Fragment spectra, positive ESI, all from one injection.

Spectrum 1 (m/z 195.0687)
m/z=81.034, I=83, label=C5H5O+; m/z=89.060, I=100, label=C4H9O2+; m/z=99.044, I=5, label=C5H7O2+ (C2H8O2S lost); m/z=103.039, I=5, label=C4H7O3+ (C3H8OS lost); m/z=107.070, I=5, label=C4H11O3+ (C3H4OS lost); m/z=113.060, I=39, label=C6H9O2+ (CH6O2S lost); m/z=121.032, I=3; m/z=131.070, I=33, label=C6H11O3+ (CH4OS lost); m/z=133.086, I=28, label=C6H13O3+ (CH2OS lost); m/z=145.032, I=18, label=C6H9O2S+ (CH6O2 lost); m/z=151.097, I=5, label=C6H15O4+ (CS lost); m/z=163.042, I=14, label=C6H11O3S+ (CH4O lost); m/z=177.058, I=37, label=C7H13O3S+ (H2O lost); m/z=177.101, I=6
Likely formula C7H14O4S ([M+H]+, ion C7H15O4S+). tR 1.4 min.

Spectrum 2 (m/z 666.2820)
m/z=75.044, I=4; m/z=81.034, I=5, label=C5H5O+; m/z=85.029, I=40, label=C4H5O2+; m/z=87.044, I=82, label=C4H7O2+; m/z=97.029, I=100, label=C5H5O2+; m/z=99.044, I=64, label=C5H7O2+; m/z=111.044, I=13, label=C6H7O2+; m/z=113.060, I=5, label=C6H9O2+; m/z=115.039, I=49, label=C5H7O3+; m/z=127.039, I=34, label=C6H7O3+; m/z=127.075, I=6, label=C7H11O2+; m/z=133.050, I=4, label=C5H9O4+; m/z=139.039, I=8, label=C7H7O3+; m/z=141.055, I=5, label=C7H9O3+; m/z=145.050, I=43, label=C6H9O4+; m/z=157.050, I=6, label=C7H9O4+; m/z=159.065, I=82, label=C7H11O4+; m/z=173.081, I=25, label=C8H13O4+; m/z=177.076, I=16, label=C7H13O5+; m/z=181.050, I=4; m/z=191.091, I=14, label=C8H15O5+; m/z=199.060, I=5, label=C9H11O5+; m/z=211.060, I=52, label=C10H11O5+; m/z=223.060, I=5, label=C11H11O5+; m/z=229.071, I=15, label=C10H13O6+; m/z=265.092, I=7, label=C10H17O8+; m/z=273.098, I=7, label=C12H17O7+; m/z=309.118, I=32, label=C12H21O9+
Likely formula C25H44O19 ([M+NH4]+, ion C25H48NO19+). Class: Organooxygen compounds. tR 1.4 min.

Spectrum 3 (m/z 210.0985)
m/z=83.049, I=2, label=C5H7O+; m/z=85.029, I=13, label=C4H5O2+; m/z=85.065, I=1, label=C5H9O+; m/z=87.044, I=2, label=C4H7O2+; m/z=99.044, I=1, label=C5H7O2+; m/z=101.060, I=2, label=C5H9O2+; m/z=111.044, I=1; m/z=115.075, I=1; m/z=125.059, I=1; m/z=126.066, I=3, label=C5H8N3O+ (C3H4N2O lost); m/z=129.054, I=1; m/z=136.112, I=1; m/z=143.034, I=1; m/z=143.071, I=1; m/z=150.055, I=1; m/z=150.090, I=1; m/z=154.061, I=3, label=C6H8N3O2+ (C2H4N2 lost); m/z=161.081, I=1; m/z=164.107, I=1; m/z=164.143, I=1; m/z=175.060, I=1; m/z=178.086, I=1; m/z=192.064, I=1; m/z=192.102, I=3; m/z=192.138, I=2; m/z=195.075, I=16, label=C7H9N5O2+•; m/z=210.098, I=100, label=precursor
Likely formula C8H11N5O2 ([M+H]+, ion C8H12N5O2+). tR 1.7 min.

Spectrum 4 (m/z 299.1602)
m/z=83.049, I=3, label=C5H7O+; m/z=86.060, I=4, label=C4H8NO+; m/z=111.044, I=3, label=C6H7O2+; m/z=114.055, I=3, label=C5H8NO2+; m/z=119.085, I=3, label=C9H11+; m/z=166.086, I=3, label=C9H12NO2+; m/z=184.084, I=3; m/z=185.092, I=5, label=C8H13N2O3+; m/z=213.087, I=3, label=C9H13N2O4+ (C5H10O lost); m/z=225.123, I=3, label=C11H17N2O3+ (C3H6O2 lost); m/z=236.092, I=4, label=C12H14NO4+ (C2H9NO lost); m/z=237.123, I=3, label=C12H17N2O3+ (C2H6O2 lost); m/z=242.102, I=4, label=C11H16NO5+ (C3H7N lost); m/z=244.106, I=7, label=C10H16N2O5+•; m/z=251.138, I=5; m/z=253.120, I=4; m/z=254.149, I=3; m/z=255.098, I=13, label=C11H15N2O5+ (C3H8 lost); m/z=259.129, I=41, label=C11H19N2O5+ (C3H4 lost); m/z=260.131, I=4; m/z=263.101, I=4; m/z=264.087, I=3; m/z=267.097, I=3; m/z=281.112, I=7; m/z=281.148, I=7; m/z=282.095, I=7; m/z=284.136, I=7, label=C13H20N2O5+•; m/z=299.162, I=100, label=precursor
Ion formula C14H23N2O5+; adduct and structure open. This ion alone may not settle the call. tR 1.9 min.

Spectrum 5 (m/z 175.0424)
m/z=75.044, I=7, label=C3H7O2+ (C4H4OS lost); m/z=81.034, I=11, label=C5H5O+ (C2H6O2S lost); m/z=82.042, I=2; m/z=83.049, I=42, label=C5H7O+ (C2H4O2S lost); m/z=84.057, I=11; m/z=85.011, I=12, label=C4H5S+ (C3H6O3 lost); m/z=85.029, I=5, label=C4H5O2+ (C3H6OS lost); m/z=85.065, I=4; m/z=87.026, I=16, label=C4H7S+ (C3H4O3 lost); m/z=87.044, I=3; m/z=97.029, I=16, label=C5H5O2+ (C2H6OS lost); m/z=97.065, I=41, label=C6H9O+ (CH2O2S lost); m/z=99.044, I=11, label=C5H7O2+ (C2H4OS lost); m/z=101.060, I=16, label=C5H9O2+ (C2H2OS lost); m/z=107.016, I=3; m/z=111.044, I=100, label=C6H7O2+ (CH4OS lost); m/z=112.052, I=2; m/z=113.006, I=6, label=C5H5OS+ (C2H6O2 lost); m/z=113.060, I=13, label=C6H9O2+ (CH2OS lost); m/z=115.021, I=4, label=C5H7OS+ (C2H4O2 lost); m/z=115.039, I=3; m/z=115.075, I=8, label=C6H11O2+ (COS lost); m/z=125.023, I=3; m/z=129.055, I=12, label=C6H9O3+ (CH2S lost); m/z=143.016, I=30, label=C6H7O2S+ (CH4O lost); m/z=143.070, I=6, label=C7H11O3+ (S lost); m/z=147.048, I=6, label=C6H11O2S+ (CO lost); m/z=175.042, I=58, label=precursor
Ion formula probably C7H11O3S+. tR 2.3 min.

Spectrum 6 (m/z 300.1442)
m/z=80.050, I=70, label=C5H6N+; m/z=83.049, I=14, label=C5H7O+; m/z=97.065, I=7, label=C6H9O+; m/z=98.060, I=82, label=C5H8NO+; m/z=110.060, I=9, label=C6H8NO+; m/z=111.044, I=19, label=C6H7O2+; m/z=118.065, I=9, label=C8H8N+; m/z=122.060, I=6, label=C7H8NO+; m/z=129.055, I=19, label=C6H9O3+; m/z=140.071, I=10, label=C7H10NO2+; m/z=143.071, I=6, label=C7H11O3+; m/z=158.081, I=25, label=C7H12NO3+; m/z=160.076, I=11, label=C10H10NO+; m/z=178.086, I=18, label=C10H12NO2+; m/z=180.138, I=6, label=C11H18NO+; m/z=182.081, I=14, label=C9H12NO3+; m/z=192.102, I=9, label=C11H14NO2+; m/z=196.096, I=8, label=C10H14NO3+; m/z=210.113, I=24, label=C11H16NO3+ (C3H6O3 lost); m/z=228.123, I=35, label=C11H18NO4+ (C3H4O2 lost); m/z=240.159, I=13; m/z=250.108, I=6, label=C13H16NO4+ (CH6O2 lost); m/z=268.118, I=16, label=C13H18NO5+ (CH4O lost); m/z=268.191, I=10; m/z=282.098, I=9; m/z=282.134, I=25, label=C14H20NO5+ (H2O lost); m/z=283.122, I=7; m/z=300.143, I=100, label=precursor
Ion formula C14H22NO6+; adduct and structure open. tR 2.5 min.

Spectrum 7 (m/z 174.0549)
m/z=97.065, I=25; m/z=111.080, I=4; m/z=114.055, I=6; m/z=128.049, I=4, label=C9H6N+ (CH2O2 lost); m/z=139.075, I=4; m/z=146.060, I=100, label=C9H8NO+ (CO lost); m/z=157.086, I=3; m/z=174.055, I=62, label=precursor
Likely formula C10H7NO2 ([M+H]+, ion C10H8NO2+). tR 3.0 min.
Possible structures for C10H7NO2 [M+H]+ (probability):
41% 2-quinolinecarboxylic acid, O=C(O)c1ccc2ccccc2n1
59% other

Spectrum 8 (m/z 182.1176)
m/z=85.065, I=100, label=C5H9O+ (C5H7NO lost); m/z=98.060, I=14, label=C5H8NO+ (C5H8O lost); m/z=108.081, I=3; m/z=122.060, I=3; m/z=123.055, I=7; m/z=124.076, I=3; m/z=136.076, I=5, label=C8H10NO+ (C2H6O lost); m/z=140.070, I=2; m/z=150.055, I=2; m/z=150.066, I=11; m/z=154.086, I=2; m/z=154.123, I=5, label=C9H16NO+ (CO lost); m/z=164.071, I=8; m/z=164.107, I=5, label=C10H14NO+ (H2O lost); m/z=182.118, I=88, label=precursor
Ion formula C10H16NO2+; adduct and structure open. tR 3.3 min.

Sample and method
MS platform: Q Exactive
Study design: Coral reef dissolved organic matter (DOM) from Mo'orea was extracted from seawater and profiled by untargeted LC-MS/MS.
Method: Q Exactive LC-MS/MS, PPL extract
Run type: standard
Project: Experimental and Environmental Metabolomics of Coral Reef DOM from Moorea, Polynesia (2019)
